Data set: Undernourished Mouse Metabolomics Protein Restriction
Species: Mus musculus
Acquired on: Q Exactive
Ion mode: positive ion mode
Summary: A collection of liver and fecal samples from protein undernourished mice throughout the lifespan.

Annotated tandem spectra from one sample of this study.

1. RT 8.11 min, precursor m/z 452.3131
1) 55.0543 | 13 = C4H7+
2) 56.0497 | 9 = C3H6N+
3) 57.0701 | 10 = C4H9+
4) 67.0542 | 9 = C5H7+
5) 69.0699 | 13 = C5H9+
6) 83.0855 | 10 = C6H11+
7) 84.0806 | 30 = C5H10N+
8) 95.0854 | 7 = C7H11+
9) 98.9839 | 9 = H4O4P+
10) 155.0103 | 9 = C3H8O5P+
11) 280.2993 | 100 = C19H38N+
12) 298.3098 | 56 = C19H40NO+
13) 434.3013 | 41 = C22H45NO5P+
14) 452.3127 | 79 = precursor
Identity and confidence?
[M+H]+ of LPE O-17:1, C22H46NO6P. Estimated probability 0.97.

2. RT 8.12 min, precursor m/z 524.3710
1) 60.0809 | 6 = C3H10N+
2) 86.0963 | 30 = C5H12N+
3) 124.9997 | 19 = C2H6O4P+
4) 184.0732 | 100 = C5H15NO4P+
5) 524.3701 | 4 = precursor
What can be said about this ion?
Level 3: LPC 18:0 | C26H54NO7P | [M+H]+. Branching and the place of the chain on the backbone are not determined.

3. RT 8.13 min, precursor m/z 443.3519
1) 55.0545 | 9 = C4H7+
2) 67.0542 | 10 = C5H7+
3) 69.0698 | 12 = C5H9+
4) 81.0698 | 24 = C6H9+
5) 95.0855 | 20 = C7H11+
6) 107.0854 | 7 = C8H11+
7) 109.1010 | 15 = C8H13+
8) 137.0960 | 11 = C9H13O+
9) 149.0959 | 17 = C10H13O+
10) 163.1116 | 10 = C11H15O+
11) 165.0908 | 100 = C10H13O2+
12) 177.0906 | 8 = C11H13O2+
13) 205.1223 | 8 = C13H17O2+
14) 443.3508 | 18 = precursor
What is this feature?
The ion is C29H47O3+. Estimated probability 1.00.
